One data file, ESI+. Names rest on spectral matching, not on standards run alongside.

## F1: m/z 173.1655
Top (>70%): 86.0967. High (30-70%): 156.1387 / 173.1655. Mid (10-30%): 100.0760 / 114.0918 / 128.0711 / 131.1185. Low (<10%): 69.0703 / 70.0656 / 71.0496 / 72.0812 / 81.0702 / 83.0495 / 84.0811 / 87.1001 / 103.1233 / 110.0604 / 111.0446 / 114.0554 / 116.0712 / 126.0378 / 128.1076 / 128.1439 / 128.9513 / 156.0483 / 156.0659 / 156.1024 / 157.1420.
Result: Likely formula C9H20N2O ([M+H]+, ion C9H21N2O+). (p = 0.99). Retention 28 s.
Assigned peaks: 71.0496 C4H7O+; 72.0812 C4H10N+; 83.0495 C5H7O+; 84.0811 C5H10N+; 86.0967 C5H12N+; 100.0760 C5H10NO+; 103.1233 C5H15N2+; 114.0918 C6H12NO+; 128.1076 C7H14NO+; 131.1185 C6H15N2O+; 156.1387 C9H18NO+; 173.1655 C9H21N2O+ precursor

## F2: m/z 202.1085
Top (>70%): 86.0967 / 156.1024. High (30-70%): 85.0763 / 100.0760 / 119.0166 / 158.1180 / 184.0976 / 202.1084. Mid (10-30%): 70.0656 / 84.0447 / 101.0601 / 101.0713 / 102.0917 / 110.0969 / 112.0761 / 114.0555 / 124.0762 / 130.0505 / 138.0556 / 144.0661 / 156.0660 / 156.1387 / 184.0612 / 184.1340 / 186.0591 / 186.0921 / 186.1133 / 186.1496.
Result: Composition C9H16NO4+; not identified further. (p = 0.93). Retention 30 s.
Assigned peaks: 70.0656 C4H8N+; 84.0447 C4H6NO+; 86.0967 C5H12N+; 100.0760 C5H10NO+; 101.0601 C5H9O2+; 102.0917 C5H12NO+; 110.0969 C7H12N+; 112.0761 C6H10NO+; 114.0555 C5H8NO2+; 124.0762 C7H10NO+; 130.0505 C5H8NO3+; 138.0556 C7H8NO2+; 144.0661 C6H10NO3+; 156.0660 C7H10NO3+; 156.1024 C8H14NO2+; 158.1180 C8H16NO2+; 184.0976 C9H14NO3+; 202.1084 C9H16NO4+ precursor

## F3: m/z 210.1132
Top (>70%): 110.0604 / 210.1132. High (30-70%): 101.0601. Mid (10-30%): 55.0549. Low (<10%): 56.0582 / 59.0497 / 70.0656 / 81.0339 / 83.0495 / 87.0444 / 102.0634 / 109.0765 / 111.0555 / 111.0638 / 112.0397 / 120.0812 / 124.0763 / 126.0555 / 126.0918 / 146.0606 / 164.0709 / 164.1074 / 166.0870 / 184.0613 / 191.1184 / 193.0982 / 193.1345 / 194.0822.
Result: Composition C11H16NO3+; not identified further. (p = 0.99). Retention 30 s.
Assigned peaks: 55.0549 C4H7+; 59.0497 C3H7O+; 83.0495 C5H7O+; 87.0444 C4H7O2+; 101.0601 C5H9O2+; 110.0604 C6H8NO+; 112.0397 C5H6NO2+; 126.0555 C6H8NO2+; 210.1132 C11H16NO3+ precursor

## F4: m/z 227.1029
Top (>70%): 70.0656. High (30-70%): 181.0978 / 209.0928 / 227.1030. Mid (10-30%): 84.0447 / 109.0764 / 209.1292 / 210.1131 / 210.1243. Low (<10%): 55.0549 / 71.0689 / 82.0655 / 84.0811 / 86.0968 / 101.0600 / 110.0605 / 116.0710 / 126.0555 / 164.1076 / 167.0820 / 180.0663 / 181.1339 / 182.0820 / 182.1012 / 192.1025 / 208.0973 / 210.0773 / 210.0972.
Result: Composition C10H15N2O4+; not identified further. Likely class: Carboxylic acids and derivatives. (p = 1.00). Retention 31 s.
Assigned peaks: 55.0549 C4H7+; 70.0656 C4H8N+; 84.0447 C4H6NO+; 84.0811 C5H10N+; 86.0968 C5H12N+; 101.0600 C5H9O2+; 109.0764 C6H9N2+; 110.0605 C6H8NO+; 116.0710 C5H10NO2+; 126.0555 C6H8NO2+; 167.0820 C8H11N2O2+; 181.0978 C9H13N2O2+; 182.0820 C9H12NO3+; 209.0928 C10H13N2O3+; 210.0773 C10H12NO4+; 227.1030 C10H15N2O4+ precursor

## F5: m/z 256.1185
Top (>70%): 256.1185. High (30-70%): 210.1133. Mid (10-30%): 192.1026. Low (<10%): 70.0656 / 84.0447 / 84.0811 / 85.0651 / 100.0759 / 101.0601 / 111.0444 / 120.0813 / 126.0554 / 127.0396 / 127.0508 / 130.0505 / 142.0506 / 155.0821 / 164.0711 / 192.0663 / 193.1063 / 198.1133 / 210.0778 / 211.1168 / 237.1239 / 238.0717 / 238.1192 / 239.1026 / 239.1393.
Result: Likely formula C12H17NO5 ([M+H]+, ion C12H18NO5+). (p = 0.91). Retention 32 s.
Assigned peaks: 70.0656 C4H8N+; 84.0447 C4H6NO+; 126.0554 C6H8NO2+; 130.0505 C5H8NO3+; 164.0711 C9H10NO2+; 192.0663 C10H10NO3+; 192.1026 C11H14NO2+; 210.1133 C11H16NO3+; 256.1185 C12H18NO5+ precursor

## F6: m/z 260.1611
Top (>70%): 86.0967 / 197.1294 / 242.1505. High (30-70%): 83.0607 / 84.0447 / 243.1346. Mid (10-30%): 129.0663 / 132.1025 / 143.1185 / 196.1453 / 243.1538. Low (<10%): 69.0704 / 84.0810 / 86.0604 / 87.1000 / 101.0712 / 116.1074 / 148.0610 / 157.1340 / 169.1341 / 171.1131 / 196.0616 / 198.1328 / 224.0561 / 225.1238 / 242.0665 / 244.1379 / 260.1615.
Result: Likely formula C11H21N3O4 ([M+H]+, ion C11H22N3O4+). (p = 0.99). Retention 32 s.
Assigned peaks: 69.0704 C5H9+; 83.0607 C4H7N2+; 84.0447 C4H6NO+; 84.0810 C5H10N+; 86.0604 C4H8NO+; 86.0967 C5H12N+; 101.0712 C4H9N2O+; 116.1074 C6H14NO+; 129.0663 C5H9N2O2+; 132.1025 C6H14NO2+; 143.1185 C7H15N2O+; 148.0610 C5H10NO4+; 157.1340 C8H17N2O+; 196.1453 C10H18N3O+; 197.1294 C10H17N2O2+; 242.1505 C11H20N3O3+; 243.1346 C11H19N2O4+; 260.1615 C11H22N3O4+ precursor
Structure candidates for C11H21N3O4 [M+H]+, most likely first: Gln-Ile, CCC(C)C(NC(=O)C(N)CCC(N)=O)C(=O)O 10%; Gln-Leu, CC(C)CC(NC(=O)C(N)CCC(N)=O)C(=O)O 6%; something else 84%

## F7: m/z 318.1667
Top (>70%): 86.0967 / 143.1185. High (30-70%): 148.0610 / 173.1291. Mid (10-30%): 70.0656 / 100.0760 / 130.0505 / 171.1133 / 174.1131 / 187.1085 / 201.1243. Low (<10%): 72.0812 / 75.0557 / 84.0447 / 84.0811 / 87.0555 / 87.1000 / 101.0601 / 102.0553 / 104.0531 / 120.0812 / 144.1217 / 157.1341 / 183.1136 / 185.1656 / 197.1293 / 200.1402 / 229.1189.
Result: Likely formula C13H23N3O6 ([M+H]+, ion C13H24N3O6+). (p = 0.98). Retention 33 s.
Assigned peaks: 70.0656 C4H8N+; 72.0812 C4H10N+; 75.0557 C2H7N2O+; 84.0447 C4H6NO+; 84.0811 C5H10N+; 86.0967 C5H12N+; 87.0555 C3H7N2O+; 100.0760 C5H10NO+; 101.0601 C5H9O2+; 102.0553 C4H8NO2+; 120.0812 C8H10N+; 130.0505 C5H8NO3+; 143.1185 C7H15N2O+; 148.0610 C5H10NO4+; 157.1341 C8H17N2O+; 171.1133 C8H15N2O2+; 173.1291 C8H17N2O2+; 174.1131 C8H16NO3+; 183.1136 C9H15N2O2+; 185.1656 C10H21N2O+; 187.1085 C8H15N2O3+; 197.1293 C10H17N2O2+; 200.1402 C9H18N3O2+; 201.1243 C9H17N2O3+; 229.1189 C10H17N2O4+

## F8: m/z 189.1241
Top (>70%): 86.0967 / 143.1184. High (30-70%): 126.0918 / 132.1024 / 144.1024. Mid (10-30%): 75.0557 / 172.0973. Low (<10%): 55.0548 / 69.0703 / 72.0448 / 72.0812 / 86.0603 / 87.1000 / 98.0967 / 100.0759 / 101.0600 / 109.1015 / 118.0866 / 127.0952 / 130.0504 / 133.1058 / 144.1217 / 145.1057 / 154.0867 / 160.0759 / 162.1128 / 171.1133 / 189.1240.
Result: Likely formula C8H16N2O3 ([M+H]+, ion C8H17N2O3+). (p = 0.97). Retention 33 s.
Assigned peaks: 69.0703 C5H9+; 72.0448 C3H6NO+; 75.0557 C2H7N2O+; 86.0967 C5H12N+; 100.0759 C5H10NO+; 101.0600 C5H9O2+; 118.0866 C5H12NO2+; 126.0918 C7H12NO+; 132.1024 C6H14NO2+; 143.1184 C7H15N2O+; 144.1024 C7H14NO2+; 172.0973 C8H14NO3+; 189.1240 C8H17N2O3+ precursor
Structure candidates for C8H16N2O3 [M+H]+, most likely first: Gly-Ile, CCC(C)C(NC(=O)CN)C(=O)O 21%; Gly-Leu, CC(C)CC(NC(=O)CN)C(=O)O 4%; something else 75%

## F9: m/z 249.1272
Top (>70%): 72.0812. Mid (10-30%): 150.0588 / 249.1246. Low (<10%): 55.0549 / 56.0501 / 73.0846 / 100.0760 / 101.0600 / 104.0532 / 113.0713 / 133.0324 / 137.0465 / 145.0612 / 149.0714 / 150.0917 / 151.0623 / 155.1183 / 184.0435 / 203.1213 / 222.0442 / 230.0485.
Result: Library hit: CSCCC(NC(=O)C(N)C(C)C)C(=O)O; C10H20N2O3S; [M+H]+. Retention 33 s.
Assigned peaks: 55.0549 C4H7+; 56.0501 C3H6N+; 72.0812 C4H10N+ valine immonium; 104.0532 C4H10NS+; 133.0324 C5H9O2S+; 150.0588 C5H12NO2S+; 155.1183 C8H15N2O+; 203.1213 C9H19N2OS+

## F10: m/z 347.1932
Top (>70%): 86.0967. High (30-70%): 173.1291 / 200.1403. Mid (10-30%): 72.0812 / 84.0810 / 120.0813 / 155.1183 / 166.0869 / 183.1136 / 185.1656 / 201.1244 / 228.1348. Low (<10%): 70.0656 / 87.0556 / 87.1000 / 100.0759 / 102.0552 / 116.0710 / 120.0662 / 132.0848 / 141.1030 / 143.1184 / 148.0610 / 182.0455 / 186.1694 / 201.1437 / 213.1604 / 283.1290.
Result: Likely formula C14H26N4O6 ([M+H]+, ion C14H27N4O6+). Likely class: Polypeptides. (p = 0.98). Retention 34 s.
Assigned peaks: 70.0656 C4H8N+; 72.0812 C4H10N+; 84.0810 C5H10N+; 86.0967 C5H12N+; 87.0556 C3H7N2O+; 100.0759 C5H10NO+; 102.0552 C4H8NO2+; 116.0710 C5H10NO2+; 120.0662 C4H10NO3+; 120.0813 C8H10N+; 141.1030 C7H13N2O+; 143.1184 C7H15N2O+; 148.0610 C5H10NO4+; 155.1183 C8H15N2O+; 166.0869 C9H12NO2+; 173.1291 C8H17N2O2+; 182.0455 C8H8NO4+; 183.1136 C9H15N2O2+; 185.1656 C10H21N2O+; 200.1403 C9H18N3O2+; 201.1244 C9H17N2O3+; 213.1604 C11H21N2O2+; 228.1348 C10H18N3O3+; 283.1290 C13H19N2O5+

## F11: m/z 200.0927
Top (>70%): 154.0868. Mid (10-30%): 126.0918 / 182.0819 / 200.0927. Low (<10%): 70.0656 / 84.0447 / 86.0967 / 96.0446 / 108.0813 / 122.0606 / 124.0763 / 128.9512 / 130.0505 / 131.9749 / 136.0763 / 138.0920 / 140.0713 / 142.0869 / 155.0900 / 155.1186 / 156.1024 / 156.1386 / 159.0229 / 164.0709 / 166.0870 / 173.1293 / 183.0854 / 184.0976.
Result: Tentative composition C9H14NO4+. (p = 0.89). Retention 35 s.
Assigned peaks: 84.0447 C4H6NO+; 86.0967 C5H12N+; 126.0918 C7H12NO+; 130.0505 C5H8NO3+; 138.0920 C8H12NO+; 154.0868 C8H12NO2+; 156.1024 C8H14NO2+; 182.0819 C9H12NO3+; 200.0927 C9H14NO4+ precursor

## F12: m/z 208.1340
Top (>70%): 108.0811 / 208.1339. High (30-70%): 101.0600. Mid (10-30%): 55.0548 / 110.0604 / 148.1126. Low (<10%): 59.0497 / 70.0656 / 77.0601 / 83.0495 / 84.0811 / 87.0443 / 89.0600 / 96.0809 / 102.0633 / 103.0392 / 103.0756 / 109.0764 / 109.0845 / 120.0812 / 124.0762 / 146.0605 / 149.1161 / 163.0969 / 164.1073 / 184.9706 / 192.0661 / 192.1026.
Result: Composition C12H18NO2+; not identified further. (p = 1.00). Retention 36 s.
Assigned peaks: 55.0548 C4H7+; 59.0497 C3H7O+; 83.0495 C5H7O+; 84.0811 C5H10N+; 87.0443 C4H7O2+; 101.0600 C5H9O2+; 108.0811 C7H10N+; 110.0604 C6H8NO+; 148.1126 C10H14N+; 208.1339 C12H18NO2+ precursor

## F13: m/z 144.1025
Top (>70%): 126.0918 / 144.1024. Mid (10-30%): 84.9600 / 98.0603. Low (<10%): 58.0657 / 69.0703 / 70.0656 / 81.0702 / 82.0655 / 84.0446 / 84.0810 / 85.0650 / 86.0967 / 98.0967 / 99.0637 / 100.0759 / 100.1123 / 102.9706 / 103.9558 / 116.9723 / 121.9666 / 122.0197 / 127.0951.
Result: Composition C7H14NO2+; not identified further. (p = 0.97). Retention 36 s.
Assigned peaks: 86.0967 C5H12N+; 98.0603 C5H8NO+; 98.0967 C6H12N+; 100.1123 C6H14N+; 126.0918 C7H12NO+; 144.1024 C7H14NO2+ precursor

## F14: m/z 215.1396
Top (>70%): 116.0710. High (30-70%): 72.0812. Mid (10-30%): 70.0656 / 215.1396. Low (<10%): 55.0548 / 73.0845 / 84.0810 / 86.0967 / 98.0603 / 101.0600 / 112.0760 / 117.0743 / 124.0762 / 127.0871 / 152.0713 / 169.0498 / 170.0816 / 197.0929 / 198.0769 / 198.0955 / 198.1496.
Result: Putatively Valylproline (C10H18N2O3, [M+H]+): CC(C)C(N)C(=O)N1CCCC1C(=O)O. Retention 36 s.
Assigned peaks: 55.0548 C4H7+; 70.0656 C4H8N+ pyrrolinium (proline/pyrrolidine immonium); 72.0812 C4H10N+ valine immonium; 84.0810 C5H10N+; 86.0967 C5H12N+; 116.0710 C5H10NO2+; 170.0816 C8H12NO3+; 215.1396 C10H19N2O3+ precursor

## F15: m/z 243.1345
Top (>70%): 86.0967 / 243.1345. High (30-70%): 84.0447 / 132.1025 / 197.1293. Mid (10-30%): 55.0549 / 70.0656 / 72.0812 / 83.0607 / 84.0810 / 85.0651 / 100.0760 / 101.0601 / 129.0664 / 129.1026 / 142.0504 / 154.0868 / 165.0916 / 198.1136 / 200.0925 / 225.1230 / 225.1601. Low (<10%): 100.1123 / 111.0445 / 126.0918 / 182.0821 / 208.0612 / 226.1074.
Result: Composition C11H19N2O4+; not identified further. (p = 0.99). Retention 38 s.
Assigned peaks: 55.0549 C4H7+; 70.0656 C4H8N+; 72.0812 C4H10N+; 83.0607 C4H7N2+; 84.0447 C4H6NO+; 84.0810 C5H10N+; 85.0651 C5H9O+; 86.0967 C5H12N+; 100.0760 C5H10NO+; 100.1123 C6H14N+; 101.0601 C5H9O2+; 111.0445 C6H7O2+; 126.0918 C7H12NO+; 129.0664 C5H9N2O2+; 129.1026 C6H13N2O+; 132.1025 C6H14NO2+; 142.0504 C6H8NO3+; 154.0868 C8H12NO2+; 165.0916 C10H13O2+; 182.0821 C9H12NO3+; 197.1293 C10H17N2O2+; 198.1136 C10H16NO3+; 200.0925 C9H14NO4+; 226.1074 C11H16NO4+; 243.1345 C11H19N2O4+ precursor

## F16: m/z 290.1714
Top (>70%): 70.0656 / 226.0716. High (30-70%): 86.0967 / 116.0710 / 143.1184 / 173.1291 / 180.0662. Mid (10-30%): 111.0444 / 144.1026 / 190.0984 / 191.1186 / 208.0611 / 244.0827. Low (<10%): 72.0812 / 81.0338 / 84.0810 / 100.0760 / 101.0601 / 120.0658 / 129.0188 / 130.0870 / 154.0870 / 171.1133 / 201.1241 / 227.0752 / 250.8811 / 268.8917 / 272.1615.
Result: Likely formula C12H23N3O5 ([M+H]+, ion C12H24N3O5+). (p = 0.91). Retention 38 s.
Assigned peaks: 70.0656 C4H8N+; 72.0812 C4H10N+; 81.0338 C5H5O+; 84.0810 C5H10N+; 86.0967 C5H12N+; 100.0760 C5H10NO+; 101.0601 C5H9O2+; 111.0444 C6H7O2+; 116.0710 C5H10NO2+; 120.0658 C4H10NO3+; 129.0188 C5H5O4+; 130.0870 C6H12NO2+; 143.1184 C7H15N2O+; 144.1026 C7H14NO2+; 154.0870 C8H12NO2+; 171.1133 C8H15N2O2+; 173.1291 C8H17N2O2+; 180.0662 C9H10NO3+; 190.0984 C10H12N3O+; 191.1186 C11H15N2O+; 201.1241 C9H17N2O3+; 272.1615 C12H22N3O4+

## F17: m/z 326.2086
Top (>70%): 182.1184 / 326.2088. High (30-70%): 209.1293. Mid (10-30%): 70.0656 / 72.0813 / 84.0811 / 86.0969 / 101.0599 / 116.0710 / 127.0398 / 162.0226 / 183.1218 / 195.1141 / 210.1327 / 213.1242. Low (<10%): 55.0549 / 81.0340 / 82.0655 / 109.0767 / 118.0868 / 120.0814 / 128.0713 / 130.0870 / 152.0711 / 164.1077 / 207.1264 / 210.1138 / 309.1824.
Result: Formula C16H27N3O4 ([M+H]+), rings plus double bonds: 5. No structure assigned. Retention 38 s.
Assigned peaks: 55.0549 C4H7+; 70.0656 C4H8N+; 72.0813 C4H10N+; 81.0340 C5H5O+; 82.0655 C5H8N+; 84.0811 C5H10N+; 86.0969 C5H12N+; 101.0599 C5H9O2+; 109.0767 C6H9N2+; 116.0710 C5H10NO2+; 118.0868 C5H12NO2+; 120.0814 C8H10N+; 127.0398 C6H7O3+; 128.0713 C6H10NO2+; 130.0870 C6H12NO2+; 152.0711 C8H10NO2+; 164.1077 C10H14NO+; 182.1184 C10H16NO2+; 195.1141 C10H15N2O2+; 209.1293 C11H17N2O2+; 210.1138 C11H16NO3+; 213.1242 C10H17N2O3+; 309.1824 C16H25N2O4+; 326.2088 C16H28N3O4+ precursor

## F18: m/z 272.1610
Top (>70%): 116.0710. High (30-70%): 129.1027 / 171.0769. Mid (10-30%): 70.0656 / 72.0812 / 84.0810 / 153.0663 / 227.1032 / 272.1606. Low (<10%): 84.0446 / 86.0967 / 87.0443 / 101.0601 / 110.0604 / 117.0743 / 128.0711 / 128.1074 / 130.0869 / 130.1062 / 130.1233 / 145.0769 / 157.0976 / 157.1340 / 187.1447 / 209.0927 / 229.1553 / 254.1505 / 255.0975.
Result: Likely formula C12H21N3O4 ([M+H]+, ion C12H22N3O4+). (p = 0.99). Retention 39 s.
Assigned peaks: 70.0656 C4H8N+; 72.0812 C4H10N+; 84.0810 C5H10N+; 86.0967 C5H12N+; 110.0604 C6H8NO+; 116.0710 C5H10NO2+; 128.1074 C7H14NO+; 129.1027 C6H13N2O+; 130.0869 C6H12NO2+; 153.0663 C7H9N2O2+; 157.0976 C7H13N2O2+; 157.1340 C8H17N2O+; 171.0769 C7H11N2O3+; 227.1032 C10H15N2O4+; 272.1606 C12H22N3O4+ precursor
Structure candidates for C12H21N3O4 [M+H]+, most likely first: Gly-Val-Pro, CC(C)C(NC(=O)CN)C(=O)N1CCCC1C(=O)O 13%; CCC(C)C(NC(N)=O)C(=O)N1CCCC1C(=O)O (in silico) 4%; something else 83%

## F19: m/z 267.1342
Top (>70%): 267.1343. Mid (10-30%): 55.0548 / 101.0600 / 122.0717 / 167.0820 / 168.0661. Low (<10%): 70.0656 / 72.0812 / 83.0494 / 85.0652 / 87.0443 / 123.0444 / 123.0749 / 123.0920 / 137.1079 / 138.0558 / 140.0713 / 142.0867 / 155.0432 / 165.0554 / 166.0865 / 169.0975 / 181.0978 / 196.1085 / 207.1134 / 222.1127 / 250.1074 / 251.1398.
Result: Tentative composition C13H19N2O4+. (p = 0.67). Retention 39 s.
Assigned peaks: 55.0548 C4H7+; 70.0656 C4H8N+; 72.0812 C4H10N+; 83.0494 C5H7O+; 85.0652 C5H9O+; 87.0443 C4H7O2+; 101.0600 C5H9O2+; 123.0444 C7H7O2+; 123.0920 C7H11N2+; 137.1079 C8H13N2+; 138.0558 C7H8NO2+; 140.0713 C7H10NO2+; 142.0867 C7H12NO2+; 165.0554 C9H9O3+; 166.0865 C9H12NO2+; 167.0820 C8H11N2O2+; 168.0661 C8H10NO3+; 169.0975 C8H13N2O2+; 181.0978 C9H13N2O2+; 207.1134 C11H15N2O2+; 222.1127 C12H16NO3+; 250.1074 C13H16NO4+; 267.1343 C13H19N2O4+ precursor

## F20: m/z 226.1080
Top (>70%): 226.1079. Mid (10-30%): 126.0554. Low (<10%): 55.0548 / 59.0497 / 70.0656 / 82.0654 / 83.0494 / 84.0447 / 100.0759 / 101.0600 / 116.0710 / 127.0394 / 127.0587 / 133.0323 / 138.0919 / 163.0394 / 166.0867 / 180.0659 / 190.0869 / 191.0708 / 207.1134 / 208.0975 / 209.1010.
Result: Composition C11H16NO4+; not identified further. (p = 0.98). Retention 40 s.
Assigned peaks: 55.0548 C4H7+; 70.0656 C4H8N+; 82.0654 C5H8N+; 83.0494 C5H7O+; 84.0447 C4H6NO+; 100.0759 C5H10NO+; 101.0600 C5H9O2+; 116.0710 C5H10NO2+; 126.0554 C6H8NO2+; 127.0394 C6H7O3+; 138.0919 C8H12NO+; 163.0394 C9H7O3+; 166.0867 C9H12NO2+; 190.0869 C11H12NO2+; 208.0975 C11H14NO3+; 226.1079 C11H16NO4+ precursor

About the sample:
Organism or sample type: Homo sapiens
Instrument: Q Exactive
Preparation in this study: Feces extracted with methanol-water (1:1), sulfadimethoxine internal standard; reverse phase C18 LC, Q Exactive, electrospray positive mode.
Method: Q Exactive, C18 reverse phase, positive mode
Treatment: vegan diet
Material: feces
Material form: aqueous
Extract: methanol-water (1:1)
Data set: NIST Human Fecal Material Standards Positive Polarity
